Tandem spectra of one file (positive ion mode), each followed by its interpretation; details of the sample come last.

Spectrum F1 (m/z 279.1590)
(95.0853, 0.070) C7H11+
(109.1011, 0.057) C8H13+
(123.1169, 0.055) C9H15+
(137.1325, 0.055) C10H17+
(149.0235, 1.000) C8H5O3+
(173.1322, 0.026)
(261.2215, 0.059)
-> Level 3: C16H22O4 | [M+H]+ | Dibutyl phthalate or isomer | CCCCOC(=O)c1ccccc1C(=O)OCCCC. Belongs to Benzene and substituted derivatives. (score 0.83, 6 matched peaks). tR 551 s.

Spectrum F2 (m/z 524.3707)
(104.1069, 0.479) C5H14NO+
(184.0735, 1.000) C5H15NO4P+
(258.1103, 0.031)
(341.3052, 0.032)
(506.3607, 0.127) C26H53NO6P+ (loss of H2O)
(524.3711, 0.288) C26H55NO7P+ (precursor)
-> [M+H]+ of LPC 18:0, C26H54NO7P (rule-based lipid annotation). Branching and the place of the chain on the backbone are not determined. tR 557 s.

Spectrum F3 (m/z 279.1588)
(95.0853, 0.050) C7H11+
(109.1012, 0.036) C8H13+
(123.1167, 0.040) C9H15+
(135.1163, 0.022) C10H15+
(137.1324, 0.030) C10H17+
(149.0234, 1.000) C8H5O3+
(261.2192, 0.030)
-> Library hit: Dibutyl phthalate; C16H22O4; [M+H]+; CCCCOC(=O)c1ccccc1C(=O)OCCCC. Regioisomers cannot be ruled out by MS2. Compound class: Benzene and substituted derivatives. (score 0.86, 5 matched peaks). tR 561 s.

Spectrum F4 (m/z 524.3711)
(104.1069, 0.454) C5H14NO+
(184.0735, 1.000) C5H15NO4P+
(258.1104, 0.027)
(341.3054, 0.034)
(506.3609, 0.122) C26H53NO6P+ (loss of H2O)
(524.3712, 0.281) C26H55NO7P+ (precursor)
-> LPC 18:0, C26H54NO7P, [M+H]+; lysophosphatidylcholine by its class-specific fragments. tR 566 s.

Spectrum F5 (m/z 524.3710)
(104.1069, 0.449) C5H14NO+
(184.0735, 1.000) C5H15NO4P+
(258.1103, 0.028)
(341.3056, 0.029)
(506.3607, 0.119) C26H53NO6P+ (loss of H2O)
(524.3711, 0.274) C26H55NO7P+ (precursor)
-> LPC 18:0, C26H54NO7P, [M+H]+; lysophosphatidylcholine by its class-specific fragments. tR 576 s.

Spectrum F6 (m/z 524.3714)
(104.1070, 0.421) C5H14NO+
(184.0736, 1.000) C5H15NO4P+
(258.1104, 0.027)
(341.3053, 0.031)
(506.3607, 0.111) C26H53NO6P+ (loss of H2O)
(524.3712, 0.264) C26H55NO7P+ (precursor)
-> [M+H]+ of LPC 18:0, C26H54NO7P (rule-based lipid annotation). tR 586 s.

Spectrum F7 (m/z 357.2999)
(95.0852, 0.322) C7H11+
(97.0646, 0.117) C6H9O+
(97.1010, 0.186) C7H13+
(107.0854, 0.154) C8H11+
(109.1012, 0.255) C8H13+
(111.1170, 0.107) C8H15+
(121.1012, 0.660) C9H13+
(123.1169, 0.131) C9H15+
(135.1169, 0.551) C10H15+
(149.1326, 0.370) C11H17+
(163.1481, 0.163) C12H19+
(165.1644, 0.097) C12H21+
(177.1639, 0.136) C13H21+
(209.0784, 0.145)
(247.2422, 1.000) C18H31+
(265.2527, 0.755) C18H33O+ (loss of C3H8O3)
(339.2892, 0.578) C21H39O3+ (loss of H2O)
(357.3015, 0.209) C21H41O4+ (precursor)
-> [M+H]+ of MG 18:1, C21H40O4; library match, given at the level the spectrum supports. Belongs to monoacylglycerol. tR 595 s.

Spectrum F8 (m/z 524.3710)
(104.1069, 0.407) C5H14NO+
(184.0735, 1.000) C5H15NO4P+
(258.1102, 0.023)
(341.3051, 0.033)
(506.3605, 0.101) C26H53NO6P+ (loss of H2O)
(524.3709, 0.237) C26H55NO7P+ (precursor)
-> lysophosphatidylcholine; LPC 18:0; C26H54NO7P; [M+H]+. The spectrum gives chain length, not branching or attachment site. tR 610 s.

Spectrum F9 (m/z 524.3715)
(104.1069, 0.410) C5H14NO+
(184.0735, 1.000) C5H15NO4P+
(258.1103, 0.023)
(341.3057, 0.029)
(506.3601, 0.107) C26H53NO6P+ (loss of H2O)
(524.3708, 0.236) C26H55NO7P+ (precursor)
-> LPC 18:0, C26H54NO7P, [M+H]+; lysophosphatidylcholine by its class-specific fragments. tR 624 s.

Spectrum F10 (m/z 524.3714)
(104.1069, 0.413) C5H14NO+
(184.0734, 1.000) C5H15NO4P+
(258.1104, 0.024)
(341.3041, 0.021)
(506.3605, 0.095) C26H53NO6P+ (loss of H2O)
(524.3699, 0.182) C26H55NO7P+ (precursor)
-> [M+H]+ of LPC 18:0, C26H54NO7P (rule-based lipid annotation). tR 635 s.

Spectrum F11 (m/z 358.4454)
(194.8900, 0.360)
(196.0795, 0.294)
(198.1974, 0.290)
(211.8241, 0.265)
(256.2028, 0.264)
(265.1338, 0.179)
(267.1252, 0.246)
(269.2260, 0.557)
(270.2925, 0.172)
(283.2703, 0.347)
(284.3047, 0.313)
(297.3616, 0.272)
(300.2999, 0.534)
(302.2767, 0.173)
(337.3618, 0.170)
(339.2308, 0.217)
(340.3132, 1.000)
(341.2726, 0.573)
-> No annotation. tR 657 s.

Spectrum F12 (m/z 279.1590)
(95.0854, 0.044) C7H11+
(109.1011, 0.033) C8H13+
(149.0234, 1.000) C8H5O3+
-> Putatively Dibutyl phthalate (C16H22O4, [M+H]+): CCCCOC(=O)c1ccccc1C(=O)OCCCC Isomers are not excluded. Class: Benzenoids > Benzene and substituted derivatives. tR 661 s.

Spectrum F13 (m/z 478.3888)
(149.0236, 1.000) C8H5O3+
(167.0346, 0.133) C8H7O4+
(182.1537, 0.061) C11H20NO+
(183.1447, 0.065)
(311.3651, 0.061)
(410.9342, 0.072)
-> The ion is C29H52NO4+. Class: Benzene and substituted derivatives. tR 697 s.

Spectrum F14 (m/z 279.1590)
(95.0859, 0.022)
(109.1010, 0.021)
(149.0235, 1.000) C8H5O3+
-> The ion is C16H23O4+. Class: Benzene and substituted derivatives. tR 703 s.

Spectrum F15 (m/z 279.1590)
(95.0855, 0.029) C7H11+
(109.1009, 0.024) C8H13+
(149.0235, 1.000) C8H5O3+
-> Putatively Dibutyl phthalate (C16H22O4, [M+H]+): CCCCOC(=O)c1ccccc1C(=O)OCCCC No standard was run, so an isomer is possible. Class: Benzene and substituted derivatives. tR 746 s.

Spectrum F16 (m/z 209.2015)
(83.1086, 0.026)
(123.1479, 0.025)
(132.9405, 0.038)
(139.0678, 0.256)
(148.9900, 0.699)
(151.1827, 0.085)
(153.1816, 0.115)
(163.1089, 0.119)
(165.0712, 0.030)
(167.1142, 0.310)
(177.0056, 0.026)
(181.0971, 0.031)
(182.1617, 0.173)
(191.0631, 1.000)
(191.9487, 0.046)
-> Unknown. tR 792 s.

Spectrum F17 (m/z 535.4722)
(93.0697, 0.050) C7H9+
(95.0853, 0.290) C7H11+
(97.1010, 0.167) C7H13+
(107.0854, 0.056) C8H11+
(109.1011, 0.312) C8H13+
(111.0804, 0.020) C7H11O+
(111.1167, 0.082) C8H15+
(121.1012, 0.223) C9H13+
(123.1168, 0.136) C9H15+
(135.1169, 0.192) C10H15+
(137.1326, 0.044) C10H17+
(149.1324, 0.064) C11H17+
(191.1796, 0.111) C14H23+
(209.1901, 0.215) C14H25O+
(235.2423, 0.024) C17H31+
(253.2527, 0.099) C17H33O+
(371.1621, 0.034)
(535.4716, 1.000) C34H63O4+ (precursor)
-> The ion is C34H63O4+. Class: Glycerolipids. tR 807 s.

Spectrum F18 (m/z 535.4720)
(93.0697, 0.051) C7H9+
(95.0854, 0.285) C7H11+
(97.1010, 0.167) C7H13+
(107.0855, 0.045) C8H11+
(109.1012, 0.322) C8H13+
(111.0806, 0.024) C7H11O+
(111.1167, 0.088) C8H15+
(121.1013, 0.216) C9H13+
(123.1169, 0.149) C9H15+
(135.1170, 0.184) C10H15+
(137.1326, 0.043) C10H17+
(149.1327, 0.058) C11H17+
(191.1796, 0.115) C14H23+
(209.1902, 0.222) C14H25O+
(235.2424, 0.027) C17H31+
(253.2530, 0.096) C17H33O+
(371.1628, 0.027)
(535.4720, 1.000) C34H63O4+ (precursor)
-> The ion is C34H63O4+. Class: Glycerolipids. tR 819 s.

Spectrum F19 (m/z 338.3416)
(95.0856, 0.103)
(97.1012, 0.159) C7H13+
(100.0757, 0.064)
(109.1014, 0.094) C8H13+
(111.1170, 0.119) C8H15+
(114.0916, 0.112) C6H12NO+
(121.1015, 0.082) C9H13+
(123.1171, 0.071) C9H15+
(128.1073, 0.103) C7H14NO+
(135.1172, 0.121) C10H15+
(142.1230, 0.082) C8H16NO+
(149.1329, 0.116) C11H17+
(156.1388, 0.073) C9H18NO+
(163.1487, 0.089) C12H19+
(170.1545, 0.067) C10H20NO+
(303.3054, 0.370) C22H39+ (loss of H2O + NH3)
(321.3158, 0.371) C22H41O+ (loss of NH3)
(338.3427, 1.000) C22H44NO+ (precursor)
-> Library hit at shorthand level: FA 22:1 amide | C22H43NO | [M+H]+. Compound class: fatty acid amide. tR 820 s.

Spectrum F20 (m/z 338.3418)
(95.0855, 0.101)
(97.1011, 0.157) C7H13+
(100.0755, 0.060)
(109.1012, 0.098) C8H13+
(111.1168, 0.132) C8H15+
(114.0914, 0.107) C6H12NO+
(121.1014, 0.072) C9H13+
(123.1169, 0.075) C9H15+
(128.1072, 0.103) C7H14NO+
(135.1171, 0.115) C10H15+
(142.1228, 0.094) C8H16NO+
(149.1326, 0.131) C11H17+
(156.1386, 0.076) C9H18NO+
(163.1483, 0.082) C12H19+
(170.1541, 0.059) C10H20NO+
(303.3050, 0.342) C22H39+ (loss of H2O + NH3)
(321.3155, 0.368) C22H41O+ (loss of NH3)
(338.3423, 1.000) C22H44NO+ (precursor)
-> Lipid FA 22:1 amide (C22H43NO, [M+H]+), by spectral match. (fatty acid amide). tR 842 s.

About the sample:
Instrument: LTQ Velos ETD
Study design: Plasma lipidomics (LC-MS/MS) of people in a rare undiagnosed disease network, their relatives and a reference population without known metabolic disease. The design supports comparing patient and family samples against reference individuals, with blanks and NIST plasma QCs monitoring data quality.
Method: LC-MS/MS lipidomics positive mode
Run type: pooled QC
Project: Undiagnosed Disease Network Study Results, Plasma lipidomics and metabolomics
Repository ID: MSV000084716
